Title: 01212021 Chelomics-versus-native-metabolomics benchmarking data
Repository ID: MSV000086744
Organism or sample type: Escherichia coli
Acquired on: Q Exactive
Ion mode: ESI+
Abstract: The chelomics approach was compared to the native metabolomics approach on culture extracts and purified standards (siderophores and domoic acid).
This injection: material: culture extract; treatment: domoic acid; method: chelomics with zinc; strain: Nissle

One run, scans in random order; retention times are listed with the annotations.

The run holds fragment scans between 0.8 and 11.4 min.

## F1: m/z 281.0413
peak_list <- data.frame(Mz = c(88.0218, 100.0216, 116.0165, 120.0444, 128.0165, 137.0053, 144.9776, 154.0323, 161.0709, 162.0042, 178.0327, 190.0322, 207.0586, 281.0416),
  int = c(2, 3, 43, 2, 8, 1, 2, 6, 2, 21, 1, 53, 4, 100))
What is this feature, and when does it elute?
Likely formula C12H12N2O2S2 ([M+H]+, ion C12H13N2O2S2+). Retention 6.9 min.
Assigned peaks: 281.0416 C12H13N2O2S2+ precursor; 207.0586 C10H11N2OS+ (C2H2OS lost); 190.0322 C10H8NOS+ (C2H5NOS lost); 162.0042 C5H8NOS2+; 154.0323 C7H8NOS+; 128.0165 C5H6NOS+; 116.0165 C4H6NOS+; 100.0216 C4H6NS+; 88.0218 C3H6NS+

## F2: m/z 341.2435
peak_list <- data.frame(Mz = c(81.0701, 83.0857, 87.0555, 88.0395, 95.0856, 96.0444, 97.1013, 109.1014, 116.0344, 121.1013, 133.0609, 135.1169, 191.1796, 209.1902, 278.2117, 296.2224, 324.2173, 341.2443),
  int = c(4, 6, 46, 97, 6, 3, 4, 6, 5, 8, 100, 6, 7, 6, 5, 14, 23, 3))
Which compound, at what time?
Likely formula C18H32N2O4 ([M+H]+, ion C18H33N2O4+). Class: Carboxylic acids and derivatives. Retention 7.5 min.
Assigned peaks: 341.2443 C18H33N2O4+ precursor; 324.2173 C18H30NO4+ (NH3 lost); 296.2224 C17H30NO3+ (CH3NO lost); 278.2117 C17H28NO2+ (CH5NO2 lost); 209.1902 C14H25O+; 191.1796 C14H23+; 135.1169 C10H15+; 133.0609 C4H9N2O3+; 121.1013 C9H13+; 116.0344 C4H6NO3+; 109.1014 C8H13+; 95.0856 C7H11+; 88.0395 C3H6NO2+; 87.0555 C3H7N2O+; 83.0857 C6H11+

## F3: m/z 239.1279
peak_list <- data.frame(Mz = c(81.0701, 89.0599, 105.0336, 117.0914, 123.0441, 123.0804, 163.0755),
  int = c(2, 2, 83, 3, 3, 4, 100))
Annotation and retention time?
Likely formula C13H18O4 ([M+H]+, ion C13H19O4+). Class: Benzene and substituted derivatives. Retention 6.8 min.
Assigned peaks: 163.0755 C10H11O2+ (C3H8O2 lost); 105.0336 C7H5O+

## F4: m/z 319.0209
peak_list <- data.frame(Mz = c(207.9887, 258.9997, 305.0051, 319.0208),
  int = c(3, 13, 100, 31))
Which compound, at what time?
Likely formula C14H10N2O3S2 ([M+H]+, ion C14H11N2O3S2+). Retention 7.6 min.
Assigned peaks: 319.0208 C14H11N2O3S2+ precursor; 305.0051 C13H9N2O3S2+ (CH2 lost); 258.9997 C12H7N2OS2+ (C2H4O2 lost)

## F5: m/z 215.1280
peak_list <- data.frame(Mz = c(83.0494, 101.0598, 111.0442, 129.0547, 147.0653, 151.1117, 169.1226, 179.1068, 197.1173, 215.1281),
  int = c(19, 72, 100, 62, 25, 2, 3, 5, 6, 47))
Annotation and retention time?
Likely formula C11H18O4 ([M+H]+, ion C11H19O4+). Retention 6.8 min.
Candidates for C11H18O4 [M+H]+, with the chance of each: 3,3-dimethyl-1,5-dioxacycloundecane-6,11-dione, CC1(C)COC(=O)CCCCC(=O)OC1 (18%); 1,7-dioxacyclotridecane-8,13-dione, O=C1CCCCC(=O)OCCCCCO1 (15%); not listed (67%)
Assigned peaks: 215.1281 C11H19O4+ precursor; 197.1173 C11H17O3+ (H2O lost); 179.1068 C11H15O2+ (2 H2O lost); 147.0653 C6H11O4+ (C5H8 lost); 129.0547 C6H9O3+ (C5H10O lost); 111.0442 C6H7O2+; 101.0598 C5H9O2+; 83.0494 C5H7O+

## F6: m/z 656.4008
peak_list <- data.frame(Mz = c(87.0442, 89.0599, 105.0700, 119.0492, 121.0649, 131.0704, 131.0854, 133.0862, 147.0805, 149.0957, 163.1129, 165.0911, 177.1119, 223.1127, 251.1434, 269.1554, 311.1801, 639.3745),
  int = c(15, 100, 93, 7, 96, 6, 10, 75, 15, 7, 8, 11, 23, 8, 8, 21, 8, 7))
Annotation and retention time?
Likely formula C34H54O11 ([M+NH4]+, ion C34H58NO11+). Retention 7.5 min.
Candidates for C34H54O11 [M+NH4]+, with the chance of each: CC(c1ccccc1)c1ccc(OCCOCCOCCOCCOCCOCCOCCOCCOCCOCCO)cc1 (in silico) (8%); CC(c1ccccc1)c1ccccc1OCCOCCOCCOCCOCCOCCOCCOCCOCCOCCO (in silico) (3%); not listed (89%)
Assigned peaks: 639.3745 C34H55O11+ (NH3 lost); 311.1801 C24H23+; 251.1434 C18H19O+; 223.1127 C16H15O+; 177.1119 C8H17O4+; 165.0911 C10H13O2+; 163.1129 C11H15O+; 149.0957 C10H13O+; 147.0805 C10H11O+; 133.0862 C6H13O3+; 131.0854 C10H11+; 131.0704 C6H11O3+; 121.0649 C8H9O+; 119.0492 C8H7O+; 105.0700 C8H9+; 89.0599 C4H9O2+; 87.0442 C4H7O2+

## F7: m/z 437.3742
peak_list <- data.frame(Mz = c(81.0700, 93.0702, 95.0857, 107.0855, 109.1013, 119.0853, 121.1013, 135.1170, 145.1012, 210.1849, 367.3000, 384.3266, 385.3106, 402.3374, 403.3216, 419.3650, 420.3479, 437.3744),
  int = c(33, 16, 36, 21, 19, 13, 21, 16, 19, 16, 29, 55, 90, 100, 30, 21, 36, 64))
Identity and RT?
Ion C26H49N2O3+; neutral C26H48N2O3, RDBE 4; structure open. Retention 7.8 min.
Assigned peaks: 437.3744 C26H49N2O3+ precursor; 420.3479 C26H46NO3+ (NH3 lost); 419.3650 C26H47N2O2+ (H2O lost); 402.3374 C26H44NO2+ (H2O + NH3 lost); 384.3266 C26H42NO+ (2 H2O + NH3 lost); 210.1849 C13H24NO+; 145.1012 C11H13+; 135.1170 C10H15+; 121.1013 C9H13+; 119.0853 C9H11+; 109.1013 C8H13+; 107.0855 C8H11+; 95.0857 C7H11+; 93.0702 C7H9+; 81.0700 C6H9+

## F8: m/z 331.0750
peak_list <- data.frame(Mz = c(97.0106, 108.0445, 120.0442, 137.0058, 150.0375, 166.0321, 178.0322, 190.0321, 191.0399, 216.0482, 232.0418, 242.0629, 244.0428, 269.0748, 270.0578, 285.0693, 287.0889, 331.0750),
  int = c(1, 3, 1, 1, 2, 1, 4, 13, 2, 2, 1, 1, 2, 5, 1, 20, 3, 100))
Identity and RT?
Likely formula C16H14N2O4S ([M+H]+, ion C16H15N2O4S+). Retention 6.8 min.
Assigned peaks: 331.0750 C16H15N2O4S+ precursor; 285.0693 C15H13N2O2S+ (CH2O2 lost); 269.0748 C15H13N2OS+ (CH2O3 lost); 244.0428 C13H10NO2S+ (C3H5NO2 lost); 242.0629 C14H12NOS+ (C2H3NO3 lost); 216.0482 C12H10NOS+; 191.0399 C10H9NOS+•; 190.0321 C10H8NOS+; 178.0322 C9H8NOS+; 166.0321 C8H8NOS+; 150.0375 C8H8NS+; 137.0058 C7H5OS+; 120.0442 C7H6NO+; 108.0445 C6H6NO+; 97.0106 C5H5S+

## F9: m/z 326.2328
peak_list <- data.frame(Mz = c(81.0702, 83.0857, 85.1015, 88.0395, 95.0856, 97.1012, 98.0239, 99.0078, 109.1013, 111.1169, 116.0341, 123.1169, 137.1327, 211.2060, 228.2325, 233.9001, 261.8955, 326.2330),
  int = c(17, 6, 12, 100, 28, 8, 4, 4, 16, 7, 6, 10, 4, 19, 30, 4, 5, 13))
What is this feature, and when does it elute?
Composition C18H32NO4+; not identified further. Class: Carboxylic acids and derivatives. Retention 7.7 min.
Assigned peaks: 326.2330 C18H32NO4+ precursor; 228.2325 C14H30NO+ (C4H2O3 lost); 211.2060 C14H27O+; 123.1169 C9H15+; 116.0341 C4H6NO3+; 111.1169 C8H15+; 109.1013 C8H13+; 99.0078 C4H3O3+; 97.1012 C7H13+; 95.0856 C7H11+; 88.0395 C3H6NO2+; 85.1015 C6H13+; 83.0857 C6H11+; 81.0702 C6H9+

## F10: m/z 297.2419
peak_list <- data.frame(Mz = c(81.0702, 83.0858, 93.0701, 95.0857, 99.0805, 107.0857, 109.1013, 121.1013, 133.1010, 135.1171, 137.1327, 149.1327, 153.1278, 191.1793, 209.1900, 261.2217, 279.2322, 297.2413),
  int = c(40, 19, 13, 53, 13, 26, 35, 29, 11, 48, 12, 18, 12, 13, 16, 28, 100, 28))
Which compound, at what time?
Composition C18H33O3+; not identified further. Retention 7.5 min.
Assigned peaks: 297.2413 C18H33O3+ precursor; 279.2322 C18H31O2+ (H2O lost); 261.2217 C18H29O+ (2 H2O lost); 209.1900 C14H25O+ (C4H8O2 lost); 191.1793 C14H23+; 153.1278 C10H17O+; 149.1327 C11H17+; 137.1327 C10H17+; 135.1171 C10H15+; 133.1010 C10H13+; 121.1013 C9H13+; 109.1013 C8H13+; 107.0857 C8H11+; 99.0805 C6H11O+; 95.0857 C7H11+; 93.0701 C7H9+; 83.0858 C6H11+; 81.0702 C6H9+

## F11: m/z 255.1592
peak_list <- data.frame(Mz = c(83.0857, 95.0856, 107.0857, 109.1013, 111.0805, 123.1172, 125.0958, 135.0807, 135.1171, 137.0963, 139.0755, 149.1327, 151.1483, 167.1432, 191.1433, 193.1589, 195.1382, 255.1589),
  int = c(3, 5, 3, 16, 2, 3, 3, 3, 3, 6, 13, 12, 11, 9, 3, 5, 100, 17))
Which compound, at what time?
Composition C14H23O4+; not identified further. Retention 7.2 min.
Assigned peaks: 255.1589 C14H23O4+ precursor; 195.1382 C12H19O2+ (C2H4O2 lost); 193.1589 C13H21O+ (CH2O3 lost); 167.1432 C11H19O+ (C3H4O3 lost); 151.1483 C11H19+; 149.1327 C11H17+; 139.0755 C8H11O2+; 137.0963 C9H13O+; 109.1013 C8H13+; 95.0856 C7H11+

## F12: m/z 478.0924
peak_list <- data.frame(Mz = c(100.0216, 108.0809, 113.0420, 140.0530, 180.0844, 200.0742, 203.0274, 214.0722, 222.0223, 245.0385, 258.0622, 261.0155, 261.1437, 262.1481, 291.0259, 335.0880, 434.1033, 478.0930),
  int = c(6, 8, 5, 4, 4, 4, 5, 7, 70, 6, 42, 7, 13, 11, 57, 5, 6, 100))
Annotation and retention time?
Likely formula C21H23N3O4S3 ([M+H]+, ion C21H24N3O4S3+). Retention 7.5 min.
Assigned peaks: 478.0930 C21H24N3O4S3+ precursor; 434.1033 C20H24N3O2S3+ (CO2 lost); 335.0880 C16H19N2O2S2+; 291.0259 C13H11N2O2S2+; 261.0155 C12H9N2OS2+; 258.0622 C11H16NO2S2+; 222.0223 C10H8NO3S+; 214.0722 C10H16NS2+; 203.0274 C10H7N2OS+; 200.0742 C9H14NO2S+; 180.0844 C10H14NS+; 140.0530 C7H10NS+; 113.0420 C6H9S+; 108.0809 C7H10N+; 100.0216 C4H6NS+

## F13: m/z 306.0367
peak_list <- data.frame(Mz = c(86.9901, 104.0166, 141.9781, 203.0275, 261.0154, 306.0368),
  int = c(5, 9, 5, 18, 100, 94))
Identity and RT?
Likely formula C13H11N3O2S2 ([M+H]+, ion C13H12N3O2S2+). Class: Carboxylic acids and derivatives. Retention 6.8 min.
Assigned peaks: 306.0368 C13H12N3O2S2+ precursor; 261.0154 C12H9N2OS2+ (CH3NO lost); 203.0275 C10H7N2OS+; 141.9781 C5H4NS2+; 104.0166 C3H6NOS+; 86.9901 C3H3OS+

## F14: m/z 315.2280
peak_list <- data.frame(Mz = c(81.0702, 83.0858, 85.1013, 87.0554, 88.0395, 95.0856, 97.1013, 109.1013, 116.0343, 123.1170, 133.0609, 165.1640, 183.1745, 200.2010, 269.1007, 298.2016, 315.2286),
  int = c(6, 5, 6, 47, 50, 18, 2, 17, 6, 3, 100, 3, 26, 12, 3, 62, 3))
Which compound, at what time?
Likely formula C16H30N2O4 ([M+H]+, ion C16H31N2O4+). Class: Carboxylic acids and derivatives. Retention 7.4 min.
Assigned peaks: 315.2286 C16H31N2O4+ precursor; 298.2016 C16H28NO4+ (NH3 lost); 200.2010 C12H26NO+; 183.1745 C12H23O+; 133.0609 C4H9N2O3+; 116.0343 C4H6NO3+; 109.1013 C8H13+; 95.0856 C7H11+; 88.0395 C3H6NO2+; 87.0554 C3H7N2O+; 85.1013 C6H13+; 83.0858 C6H11+; 81.0702 C6H9+

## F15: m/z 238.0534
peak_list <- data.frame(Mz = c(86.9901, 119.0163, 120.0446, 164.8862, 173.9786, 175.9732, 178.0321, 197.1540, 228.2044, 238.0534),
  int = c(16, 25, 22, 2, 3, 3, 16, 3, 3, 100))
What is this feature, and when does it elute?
Likely formula C11H11NO3S ([M+H]+, ion C11H12NO3S+). Class: Carboxylic acids and derivatives. Retention 7.5 min.
Candidates for C11H11NO3S [M+H]+, with the chance of each: COC(=O)C1CSC(c2ccccc2O)=N1 (46%); not listed (54%)
Assigned peaks: 238.0534 C11H12NO3S+ precursor; 178.0321 C9H8NOS+ (C2H4O2 lost); 120.0446 C7H6NO+; 119.0163 C4H7O2S+; 86.9901 C3H3OS+

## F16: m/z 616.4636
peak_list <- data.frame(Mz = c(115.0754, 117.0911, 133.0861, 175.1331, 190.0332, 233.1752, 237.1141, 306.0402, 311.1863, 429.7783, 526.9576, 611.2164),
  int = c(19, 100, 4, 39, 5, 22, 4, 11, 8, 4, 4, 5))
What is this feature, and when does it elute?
[M+NH4]+ of C30H62O11: PPG (10), CC(O)COC(C)COC(C)COC(C)COC(C)COC(C)COC(C)COC(C)COC(C)COC(C)CO, or an isomer much like it. Class: Organooxygen compounds. Retention 7.3 min.
Candidates for C30H62O11 [M+NH4]+, with the chance of each: PPG (10), CC(O)COC(C)COC(C)COC(C)COC(C)COC(C)COC(C)COC(C)COC(C)COC(C)CO (46%); CC(O)COC(C)COC(C)COC(C)COC(C)COCC(C)OCC(C)OCC(C)OCC(C)OCC(C)O (10%); not listed (44%)
Assigned peaks: 311.1863 C17H27O5+; 233.1752 C12H25O4+; 175.1331 C9H19O3+; 133.0861 C6H13O3+; 117.0911 C6H13O2+; 115.0754 C6H11O2+

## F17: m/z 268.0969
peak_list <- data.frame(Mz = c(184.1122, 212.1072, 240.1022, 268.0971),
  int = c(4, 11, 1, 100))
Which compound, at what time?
Composition C16H14NO3+; not identified further. Class: Coumarins and derivatives. Retention 7.5 min.
Candidates, with the chance of each: Coumarin 343, O=C(O)c1cc2cc3c4c(c2oc1=O)CCCN4CCC3 as [M+H-H2O]+ (30%); Cc1cc(=O)oc2c1c(=O)n1c3c(cccc23)CCC1 as [M+H]+ (4%); not listed (66%)
Assigned peaks: 268.0971 C16H14NO3+ precursor; 240.1022 C15H14NO2+ (CO lost); 212.1072 C14H14NO+ (C2O2 lost); 184.1122 C13H14N+ (C3O3 lost)

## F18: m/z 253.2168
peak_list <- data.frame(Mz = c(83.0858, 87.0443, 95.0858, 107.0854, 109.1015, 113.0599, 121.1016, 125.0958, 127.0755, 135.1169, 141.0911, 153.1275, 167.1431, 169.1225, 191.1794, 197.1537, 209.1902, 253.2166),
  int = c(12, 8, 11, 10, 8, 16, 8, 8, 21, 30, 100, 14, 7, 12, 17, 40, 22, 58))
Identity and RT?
Composition C16H29O2+; not identified further. Retention 7.6 min.
Assigned peaks: 253.2166 C16H29O2+ precursor; 209.1902 C14H25O+ (C2H4O lost); 197.1537 C12H21O2+ (C4H8 lost); 191.1794 C14H23+ (C2H6O2 lost); 169.1225 C10H17O2+ (C6H12 lost); 167.1431 C11H19O+ (C5H10O lost); 153.1275 C10H17O+; 141.0911 C8H13O2+; 135.1169 C10H15+; 127.0755 C7H11O2+; 125.0958 C8H13O+; 121.1016 C9H13+; 113.0599 C6H9O2+; 109.1015 C8H13+; 107.0854 C8H11+; 95.0858 C7H11+; 87.0443 C4H7O2+; 83.0858 C6H11+

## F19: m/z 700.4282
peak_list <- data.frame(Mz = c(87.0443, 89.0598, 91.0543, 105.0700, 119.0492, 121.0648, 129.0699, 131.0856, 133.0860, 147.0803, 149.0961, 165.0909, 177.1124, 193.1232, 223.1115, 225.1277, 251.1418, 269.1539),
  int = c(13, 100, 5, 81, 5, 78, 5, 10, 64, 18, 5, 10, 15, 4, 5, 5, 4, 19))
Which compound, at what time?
Likely formula C36H58O12 ([M+NH4]+, ion C36H62NO12+). Retention 7.5 min.
Assigned peaks: 269.1539 C18H21O2+; 225.1277 C16H17O+; 223.1115 C16H15O+; 193.1232 C12H17O2+; 177.1124 C8H17O4+; 165.0909 C10H13O2+; 149.0961 C10H13O+; 147.0803 C10H11O+; 133.0860 C6H13O3+; 131.0856 C10H11+; 129.0699 C10H9+; 121.0648 C8H9O+; 119.0492 C8H7O+; 105.0700 C8H9+; 91.0543 C7H7+; 89.0598 C4H9O2+; 87.0443 C4H7O2+
